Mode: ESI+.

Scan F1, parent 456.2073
peak_mz=61.0288; intensity=7; ann=C2H5O2+
peak_mz=85.0285; intensity=10; ann=C4H5O2+
peak_mz=86.0965; intensity=18; ann=C5H12N+
peak_mz=88.0393; intensity=10; ann=C3H6NO2+
peak_mz=91.0389; intensity=9; ann=C3H7O3+
peak_mz=97.0284; intensity=8; ann=C5H5O2+
peak_mz=132.1018; intensity=21; ann=C6H14NO2+
peak_mz=144.1018; intensity=8; ann=C7H14NO2+
peak_mz=210.1124; intensity=17; ann=C11H16NO3+
peak_mz=230.1386; intensity=32; ann=C11H20NO4+
peak_mz=248.1490; intensity=8; ann=C11H22NO5+
peak_mz=258.1332; intensity=44; ann=C12H20NO5+
peak_mz=276.1437; intensity=100; ann=C12H22NO6+
peak_mz=438.1966; intensity=15; ann=C18H32NO11+ (loss of H2O)
What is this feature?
Ion formula C18H34NO12+; adduct and structure open. Elutes at 23 s.

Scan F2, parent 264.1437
peak_mz=86.0965; intensity=33; ann=C5H12N+
peak_mz=87.0315; intensity=7
peak_mz=88.0394; intensity=6; ann=C3H6NO2+
peak_mz=98.0964; intensity=5; ann=C6H12N+
peak_mz=128.1070; intensity=5; ann=C7H14NO+
peak_mz=131.0577; intensity=17
peak_mz=132.1019; intensity=12; ann=C6H14NO2+
peak_mz=182.1176; intensity=15; ann=C10H16NO2+ (loss of CH6O4)
peak_mz=200.1281; intensity=100; ann=C10H18NO3+ (loss of CH2O2 + H2O)
peak_mz=201.1320; intensity=5
peak_mz=218.1389; intensity=24; ann=C10H20NO4+ (loss of CH2O2)
peak_mz=228.1231; intensity=37; ann=C11H18NO4+ (loss of 2 H2O)
peak_mz=246.1335; intensity=77; ann=C11H20NO5+ (loss of H2O)
peak_mz=247.1366; intensity=5
Best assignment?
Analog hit: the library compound | CC(C)CC(NC(C=O)C(O)C(O)C(O)CO)C(=O)O | [M+H]+ | delta -30.0106 | -CH2O. So [M+H]+ of C11H21NO6. The scaffold is a hypothesis. Elutes at 23 s.

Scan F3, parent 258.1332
peak_mz=84.0445; intensity=68; ann=C4H6NO+
peak_mz=84.0809; intensity=39; ann=C5H10N+
peak_mz=86.0965; intensity=29; ann=C5H12N+
peak_mz=97.0284; intensity=49; ann=C5H5O2+
peak_mz=112.0393; intensity=30; ann=C5H6NO2+
peak_mz=128.0706; intensity=26; ann=C6H10NO2+
peak_mz=130.0499; intensity=28; ann=C5H8NO3+
peak_mz=143.0577; intensity=39
peak_mz=152.0818; intensity=21
peak_mz=164.1072; intensity=22; ann=C10H14NO+ (loss of C2H6O4)
peak_mz=198.0874; intensity=54
peak_mz=210.1124; intensity=20; ann=C11H16NO3+ (loss of CH4O2)
peak_mz=212.1287; intensity=68; ann=C11H18NO3+ (loss of CH2O2)
peak_mz=258.1341; intensity=100; ann=C12H20NO5+ precursor
Identity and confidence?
Ion C12H20NO5+, likely [M+H]+ of C12H19NO5; structure open. Likely class: Carboxylic acids and derivatives. Elutes at 24 s.

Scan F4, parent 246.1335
peak_mz=72.0810; intensity=25; ann=C4H10N+
peak_mz=84.0445; intensity=14; ann=C4H6NO+
peak_mz=84.0808; intensity=13; ann=C5H10N+
peak_mz=86.0965; intensity=66; ann=C5H12N+
peak_mz=118.0862; intensity=16; ann=C5H12NO2+
peak_mz=131.0577; intensity=23
peak_mz=132.0658; intensity=15; ann=C5H10NO3+
peak_mz=132.1019; intensity=11; ann=C6H14NO2+
peak_mz=182.1168; intensity=18; ann=C10H16NO2+ (loss of CH2O2 + H2O)
peak_mz=183.1125; intensity=14
peak_mz=200.1280; intensity=100; ann=C10H18NO3+ (loss of CH2O2)
peak_mz=218.1388; intensity=12; ann=C10H20NO4+ (loss of CO)
peak_mz=228.1227; intensity=29; ann=C11H18NO4+ (loss of H2O)
peak_mz=246.1317; intensity=45; ann=C11H20NO5+ precursor
Which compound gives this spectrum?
Ion formula C11H20NO5+; adduct and structure open. Co-elutes with F2, which gives this ion as a fragment: possibly formed in the source. Elutes at 24 s.

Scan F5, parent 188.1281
peak_mz=69.0702; intensity=4; ann=C5H9+
peak_mz=70.0654; intensity=9; ann=C4H8N+
peak_mz=72.0811; intensity=5; ann=C4H10N+
peak_mz=74.0603; intensity=10; ann=C3H8NO+
peak_mz=84.0808; intensity=5; ann=C5H10N+
peak_mz=86.0601; intensity=11; ann=C4H8NO+
peak_mz=86.0965; intensity=11; ann=C5H12N+
peak_mz=114.0550; intensity=5; ann=C5H8NO2+ (loss of C4H10O)
peak_mz=128.0706; intensity=41; ann=C6H10NO2+ (loss of C3H8O)
peak_mz=130.0863; intensity=6; ann=C6H12NO2+ (loss of C3H6O)
peak_mz=142.1227; intensity=100; ann=C8H16NO+ (loss of CH2O2)
peak_mz=143.1265; intensity=4
peak_mz=170.0811; intensity=5
peak_mz=188.1268; intensity=5; ann=C9H18NO3+ precursor
Identity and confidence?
Ion C9H18NO3+, likely [M+H]+ of C9H17NO3; structure open. Likely class: Carboxylic acids and derivatives. Elutes at 24 s.
Ranked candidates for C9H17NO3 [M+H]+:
- 4-methyl-2-(propanoylamino)pentanoic acid, CCC(=O)NC(CC(C)C)C(=O)O, p=5%
- 4-methyl-2-(2-oxopropylamino)pentanoic acid, CC(=O)CNC(CC(C)C)C(=O)O, p=5%
- 3-methyl-2-(propanoylamino)pentanoic acid, CCC(=O)NC(C(=O)O)C(C)CC (in silico), p=4%
- not listed, p=86%

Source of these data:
Source given for the study: environmental samples
Acquired on: Q Exactive
Preparation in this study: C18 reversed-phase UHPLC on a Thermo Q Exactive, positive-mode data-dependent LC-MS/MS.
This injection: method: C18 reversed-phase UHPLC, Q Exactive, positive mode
Title: EMP 500 Metabolomics
Repository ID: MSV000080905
